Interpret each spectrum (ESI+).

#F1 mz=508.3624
55.0545 4
57.0336 4 <C3H5O+>
60.0809 15 <C3H10N+>
67.0542 7 <C5H7+>
81.0697 8 <C6H9+>
83.0854 5 <C6H11+>
85.0283 100 <C4H5O2+>
95.0850 4 <C7H11+>
109.1013 7 <C8H13+>
116.8664 4
121.1008 5 <C9H13+>
123.0438 74 <C7H7O2+>
144.1016 5 <C7H14NO2+>
292.7065 4
347.2543 8
441.8775 4
449.2879 6 <C26H41O6+ (C3H9N lost)>
508.3634 94 <C29H50NO6+ (precursor)>
What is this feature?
CAR 22:4;O2, C29H49NO6, [M+H]+; acylcarnitine by its class-specific fragments. Eluted at 6.2 min.

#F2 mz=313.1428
55.0545 1
57.0701 5 <C4H9+>
65.0385 2
67.0542 2
69.0698 2
71.0855 3
81.0697 2
83.0853 1
85.1010 1
91.0541 100 <C7H7+>
95.0854 3
121.0282 1
149.0232 27 <C8H5O3+ (C11H16O lost)>
Which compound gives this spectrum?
Benzyl butyl phthalate, CCCCOC(=O)c1ccccc1C(=O)OCc1ccccc1 or a close isomer (C19H20O4, [M+H]+). Class: Benzene and substituted derivatives. Eluted at 7.5 min.
Structure candidates for C19H20O4 [M+H]+, most likely first: 94% Benzyl butyl phthalate, CCCCOC(=O)c1ccccc1C(=O)OCc1ccccc1; 6% other

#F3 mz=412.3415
55.0544 3
57.0335 2
57.0701 3
58.9567 2
60.0809 11 <C3H10N+>
67.0542 4
69.0698 4
71.0450 2
81.0697 3
83.0855 3
84.0808 2
85.0283 100 <C4H5O2+>
95.0853 3
119.0849 2
121.1014 2
321.3629 2
353.2677 4
412.3416 55 <C24H46NO4+ (precursor)>
What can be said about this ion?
[M+H]+ of CAR 17:1, C24H45NO4 (rule-based lipid annotation). Double-bond position and branching are not determined. Eluted at 7.0 min.

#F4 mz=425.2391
70.0651 100 <C4H8N+>
72.0807 42 <C4H10N+>
84.0807 21 <C5H10N+>
86.0964 5 <C5H12N+>
104.8950 3
114.0550 4
116.0705 24 <C5H10NO2+>
120.0806 4 <C8H10N+>
147.0912 4 <C9H11N2+>
187.0383 3
191.1179 4
213.1233 98 <C10H17N2O3+>
216.9314 3
218.1879 3
309.0759 4
362.2042 3
408.1404 3
425.2390 14 <C20H33N4O6+ (precursor)>
Identity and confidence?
Ion formula C20H33N4O6+; adduct and structure open. Class: Polypeptides. Eluted at 3.8 min.

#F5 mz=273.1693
67.0542 100 <C5H7+>
79.0540 23 <C6H7+ (C8H18O5 lost)>
81.0698 75 <C6H9+ (C8H16O5 lost)>
93.0698 41 <C7H9+ (C7H16O5 lost)>
95.0854 93 <C7H11+ (C7H14O5 lost)>
105.0696 16 <C8H9+ (C6H16O5 lost)>
107.0856 32 <C8H11+ (C6H14O5 lost)>
117.0696 17 <C9H9+ (C5H16O5 lost)>
131.0851 35 <C10H11+ (C4H14O5 lost)>
135.0799 17 <C9H11O+ (C5H14O4 lost)>
149.1325 21 <C11H17+ (C3H8O5 lost)>
173.1323 84 <C13H17+ (CH8O5 lost)>
191.1429 43 <C13H19O+ (CH6O4 lost)>
201.1270 19 <C14H17O+ (H8O4 lost)>
209.1534 96 <C13H21O2+ (CH2O2 + H2O lost)>
219.1378 27 <C14H19O2+ (3 H2O lost)>
237.1481 29 <C14H21O3+ (2 H2O lost)>
255.1588 51 <C14H23O4+ (H2O lost)>
Which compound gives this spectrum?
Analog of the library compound (O=C(O)CCCCCCCCCCC(=O)CCCCC(=O)O); mass difference -42.0470, -C3H6. Likely C14H24O5, observed as [M+H]+. Most simply C3H6 fewer (shorter chain), position undetermined. The link is tentative. Eluted at 4.4 min.

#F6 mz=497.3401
75.0262 100 <C3H7S+>
92.0527 14 <C3H10NS+>
93.0697 9 <C7H9+>
95.0854 10 <C7H11+>
98.0600 7 <C5H8NO+>
107.0853 9 <C8H11+>
109.1012 7 <C8H13+>
149.0957 8 <C10H13O+>
157.1008 10 <C12H13+>
209.1320 16
227.1422 8 <C16H19O+>
235.1474 11
317.2254 10
335.2362 26
426.2807 40 <C27H40NOS+ (H9NO3 lost)>
444.2935 31 <C27H42NO2S+ (2 H2O + NH3 lost)>
462.3026 32 <C27H44NO3S+ (H2O + NH3 lost)>
480.3136 45 <C27H46NO4S+ (NH3 lost)>
What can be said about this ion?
Ion formula C27H49N2O4S+; adduct and structure open. Class: Steroids and steroid derivatives. Eluted at 6.2 min.

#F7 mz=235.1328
81.0696 13 <C6H9+ (C8H10O3 lost)>
93.0695 14 <C7H9+ (C7H10O3 lost)>
95.0490 13 <C6H7O+ (C8H12O2 lost)>
105.0699 14 <C8H9+ (C6H10O3 lost)>
107.0853 21 <C8H11+ (C6H8O3 lost)>
119.0855 16 <C9H11+ (C5H8O3 lost)>
133.1013 15 <C10H13+ (C4H6O3 lost)>
147.0802 14 <C10H11O+ (C4H8O2 lost)>
147.0914 16
161.0959 13 <C11H13O+ (C3H6O2 lost)>
163.0751 13 <C10H11O2+ (C4H8O lost)>
175.1118 20 <C12H15O+ (C2H4O2 lost)>
189.1272 33 <C13H17O+ (CH2O2 lost)>
191.0814 31
207.1378 15 <C13H19O2+ (CO lost)>
217.0974 27
217.1218 21 <C14H17O2+ (H2O lost)>
235.1324 100 <C14H19O3+ (precursor)>
What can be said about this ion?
Ion formula C14H19O3+; adduct and structure open. Eluted at 4.6 min.

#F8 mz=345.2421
81.0698 20 <C6H9+>
93.0697 21 <C7H9+>
95.0854 17 <C7H11+>
105.0697 23 <C8H9+>
107.0854 21 <C8H11+>
119.0854 19 <C9H11+>
121.1010 22 <C9H13+>
131.0854 20 <C10H11+>
133.1009 17 <C10H13+>
145.1010 20 <C11H13+>
147.1165 20 <C11H15+ (C11H18O3 lost)>
159.1166 34 <C12H15+ (C10H18O3 lost)>
161.1321 17 <C12H17+ (C10H16O3 lost)>
173.1323 17 <C13H17+ (C9H16O3 lost)>
253.1944 53
281.2258 16 <C21H29+ (CH2O2 + H2O lost)>
327.2311 100 <C22H31O2+ (H2O lost)>
345.2415 29 <C22H33O3+ (precursor)>
Identity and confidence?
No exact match. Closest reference: pregnenolone, CC(=O)C1CCC2C3CC=C4CC(O)CCC4(C)C3CCC12C ([M+H]+ 317.2475), shifted by +27.9949 (+CO). So [M+H]+ of C22H32O3. The link is tentative. Eluted at 5.2 min.

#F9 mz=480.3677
75.0261 27
81.0699 19 <C6H9+>
93.0694 13 <C7H9+>
95.0853 17 <C7H11+>
105.0699 20 <C8H9+>
107.0854 29 <C8H11+>
119.0855 20 <C9H11+>
121.1010 15 <C9H13+>
133.1011 18 <C10H13+>
143.0851 15 <C11H11+>
145.1012 19 <C11H13+>
147.1167 17 <C11H15+>
159.1169 19 <C12H15+>
213.1637 15 <C16H21+>
253.1951 18 <C19H25+>
295.2420 16
409.3092 100 <C28H41O2+ (H9NO3 lost)>
427.3202 51 <C28H43O3+ (2 H2O + NH3 lost)>
Annotation?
Level 3: related to the [M+NH4]+ ion of 3-Dehydrocholic acid, CC(CCC(=O)O)C1CCC2C3C(O)CC4CC(=O)CCC4(C)C3CC(O)C12C, with +C4H8 (+56.0626 Da). So [M+NH4]+ of C28H46O5. The scaffold is a hypothesis. Eluted at 6.9 min.

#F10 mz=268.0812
64.0443 3
74.0235 16 <C2H4NO2+ (C10H10O4 lost)>
88.0392 31 <C3H6NO2+ (C9H8O4 lost)>
98.9843 6
107.0490 100 <C7H7O+ (C5H7NO5 lost)>
107.0945 3
111.0710 3
116.0339 10 <C4H6NO3+ (C8H8O3 lost)>
120.0446 3
134.0447 54 <C4H8NO4+ (C8H6O2 lost)>
136.0615 4
139.8633 3
250.0699 6 <C12H12NO5+ (H2O lost)>
Best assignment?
Ion C12H14NO6+, likely [M+H]+ of C12H13NO6; structure open. Class: Carboxylic acids and derivatives. Eluted at 2.1 min.
Structure candidates for C12H13NO6 [M+H]+, most likely first: 21% 2-[[2-(4-hydroxyphenyl)acetyl]amino]butanedioic acid, O=C(O)CC(NC(=O)Cc1ccc(O)cc1)C(=O)O (in silico); 79% other

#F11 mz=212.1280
55.0544 8 <C4H7+ (C7H11NO3 lost)>
67.0542 44 <C5H7+ (C6H11NO3 lost)>
69.0697 6 <C5H9+ (C6H9NO3 lost)>
76.0392 47 <C2H6NO2+ (C9H12O lost)>
81.0697 13 <C6H9+ (C5H9NO3 lost)>
87.0439 9
93.0696 10 <C7H9+ (C4H9NO3 lost)>
95.0487 7 <C6H7O+ (C5H11NO2 lost)>
95.0855 45 <C7H11+ (C4H7NO3 lost)>
98.0599 8
105.0699 6 <C8H9+ (C3H9NO3 lost)>
109.1011 100 <C8H13+ (C3H5NO3 lost)>
124.0753 9
126.0547 10
134.1045 10
137.0958 32 <C9H13O+ (C2H5NO2 lost)>
166.1218 27 <C10H16NO+ (CH2O2 lost)>
212.1270 33 <C11H18NO3+ (precursor)>
Annotation?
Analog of *N=CC(=O)O with * = one 8:1 acyl chain; mass difference +14.0157, +CH2. Ion C11H18NO3+, neutral C11H17NO3. Most simply one more CH2 (methylated form or homolog), position undetermined. The link is tentative. Eluted at 4.2 min.

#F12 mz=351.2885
57.0699 6 <C4H9+>
69.0698 16 <C5H9+>
81.8697 7
91.0613 7
93.0694 9 <C7H9+>
107.0854 10 <C8H11+>
127.1351 6
131.0846 6 <C10H11+>
139.9541 7
173.1317 6 <C13H17+ (C9H22O3 lost)>
179.1431 8 <C12H19O+ (C10H20O2 lost)>
333.2790 15 <C22H37O2+ (H2O lost)>
351.2881 100 <C22H39O3+ (precursor)>
What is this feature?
Ion formula C22H39O3+; adduct and structure open. Eluted at 9.1 min.

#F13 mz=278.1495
76.0392 11 <C2H6NO2+>
105.0699 3
117.0701 2
119.0852 2
120.0805 2
129.0699 2
130.0650 100 <C9H8N+ (C5H12N2O3 lost)>
137.0961 2
158.0595 3
165.0906 2
216.0843 2
233.0919 39 <C12H13N2O3+ (C2H7N lost)>
243.1221 2
261.1168 2
Which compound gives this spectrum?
Ion C14H20N3O3+, likely [M+NH4]+ of C14H16N2O3; structure open. Eluted at 4.0 min.

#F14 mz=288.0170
55.0544 1
70.0651 4
72.0806 7
84.0806 5
86.0963 5
118.0645 2
134.0598 2
144.0441 2
148.0394 2
149.0305 2
161.0474 2
162.0548 100 <C9H8NO2+ (CH2O5S lost)>
185.1648 1
213.1584 2
242.0114 68 <C9H8NO5S+ (CH2O2 lost)>
269.0598 2
270.0055 13 <C10H8NO6S+ (H2O lost)>
288.0167 4 <C10H10NO7S+ (precursor)>
Identity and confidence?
Ion C10H10NO7S+, likely [M+H]+ of C10H9NO7S; structure open. Eluted at 2.9 min.
Structure candidates for C10H9NO7S [M+H]+, most likely first: 14% O=C(O)CC1C(=O)Nc2ccc(OS(=O)(=O)O)cc21 (in silico); 86% other

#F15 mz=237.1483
59.0493 30
67.0542 42 <C5H7+ (C9H14O3 lost)>
79.0541 63 <C6H7+ (C8H14O3 lost)>
81.0697 49 <C6H9+ (C8H12O3 lost)>
93.0697 51 <C7H9+ (C7H12O3 lost)>
95.0854 46 <C7H11+ (C7H10O3 lost)>
97.0647 40 <C6H9O+ (C8H12O2 lost)>
107.0853 32 <C8H11+ (C6H10O3 lost)>
109.1012 26 <C8H13+ (C6H8O3 lost)>
111.0440 26 <C6H7O2+ (C8H14O lost)>
125.0595 42 <C7H9O2+ (C7H12O lost)>
131.0855 30 <C10H11+ (C4H10O3 lost)>
135.0806 23 <C9H11O+ (C5H10O2 lost)>
173.1320 27
191.1429 28 <C13H19O+ (CH2O2 lost)>
201.1272 31 <C14H17O+ (2 H2O lost)>
219.1378 35 <C14H19O2+ (H2O lost)>
237.1479 100 <C14H21O3+ (precursor)>
What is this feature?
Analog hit: 5-(6-Methyl-6-hydroxyheptyl)furan-2(5H)-one | CC(C)(O)CCCCCC1C=CC(=O)O1 | [M+H-H2O]+ | delta +42.0106 | +C2H2O. Ion formula C14H21O3+. The formula is firmer than the structure. Eluted at 4.4 min.

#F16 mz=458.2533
57.0337 2
61.0286 1
67.0542 2
69.0334 5 <C4H5O+>
81.0698 1
83.0489 3
85.0282 5 <C4H5O2+>
91.0620 2
105.0696 2
107.0854 15 <C8H11+>
109.1013 1
111.0439 2
119.0854 100 <C9H11+>
129.0541 2
135.0802 22 <C9H11O+>
281.1375 4
299.0297 1
415.2109 3
Identity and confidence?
Formula C25H33N5O2 ([M+Na]+), rings plus double bonds: 12. No structure assigned. Eluted at 6.6 min.

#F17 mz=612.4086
55.0544 21 <C4H7+>
57.0336 14 <C3H5O+>
67.0543 48 <C5H7+>
69.0698 22 <C5H9+>
79.0539 33 <C6H7+>
81.0698 57 <C6H9+>
83.0854 16 <C6H11+>
93.0697 28 <C7H9+>
95.0854 40 <C7H11+>
97.1009 21 <C7H13+>
107.0854 19 <C8H11+>
109.1010 24 <C8H13+>
121.1009 18 <C9H13+>
123.0439 23 <C7H7O2+>
135.1166 22 <C10H15+>
277.2157 27 <C18H29O2+>
313.2358 12 <C18H33O4+>
419.3508 100 <C27H47O3+ (C6H11NO6 lost)>
What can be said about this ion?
Ion C33H58NO9+, likely [M+NH4]+ of C33H54O9; structure open. Eluted at 8.2 min.

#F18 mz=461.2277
70.0651 13 <C4H8N+>
72.0807 64 <C4H10N+>
84.0806 5 <C5H10N+>
86.0963 6 <C5H12N+>
107.0490 100 <C7H7O+>
137.0596 18 <C8H9O2+>
219.0646 4 <C12H11O4+>
225.0909 7 <C15H13O2+>
253.0854 6 <C16H13O3+>
267.1009 5 <C17H15O3+ (C7H18N2O4 lost)>
285.1106 13
327.1219 4 <C19H19O5+ (C5H14N2O2 lost)>
341.1012 9
365.1007 6
398.1956 6 <C23H28NO5+ (CH5NO2 lost)>
415.2217 6 <C23H31N2O5+ (CH2O2 lost)>
443.2156 16 <C24H31N2O6+ (H2O lost)>
461.2265 58 <C24H33N2O7+ (precursor)>
What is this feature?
Formula only (level 4): C24H32N2O7, [M+H]+. Eluted at 3.9 min.

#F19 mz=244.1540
67.0542 23 <C5H7+ (C7H15NO4 lost)>
71.0491 5
76.0392 38 <C2H6NO2+ (C10H16O2 lost)>
79.0539 5 <C6H7+ (C6H15NO4 lost)>
81.0697 52 <C6H9+ (C6H13NO4 lost)>
91.0629 4
93.0699 5 <C7H9+ (C5H13NO4 lost)>
95.0853 7 <C7H11+ (C5H11NO4 lost)>
105.0695 10 <C8H9+ (C4H13NO4 lost)>
107.0852 12 <C8H11+ (C4H11NO4 lost)>
109.1011 24 <C8H13+ (C4H9NO4 lost)>
123.1166 100 <C9H15+ (C3H7NO4 lost)>
133.1011 20 <C10H13+ (C2H9NO4 lost)>
151.1116 22 <C10H15O+ (C2H7NO3 lost)>
169.1220 12
187.1326 5
226.1435 17 <C12H20NO3+ (H2O lost)>
244.1542 15 <C12H22NO4+ (precursor)>
Which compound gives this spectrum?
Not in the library, but it fragments like 3-hydroxynonanoyl glycine (CCCCCCC(O)CC(=O)NCC(=O)O) offset by +12.0000 = +C. That gives C12H21NO4 ([M+H]+). The scaffold is a hypothesis. Eluted at 4.4 min.

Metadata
Species: Mus musculus
Mass spectrometer: Q Exactive
Study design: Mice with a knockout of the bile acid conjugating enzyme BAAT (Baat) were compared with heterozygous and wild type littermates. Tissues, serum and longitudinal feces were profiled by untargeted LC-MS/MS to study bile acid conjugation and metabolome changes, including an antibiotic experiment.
Material: feces
Genotype: Baat knockout
Extract: 70% methanol
Title: BAAT knockout mouse metabolome
Repository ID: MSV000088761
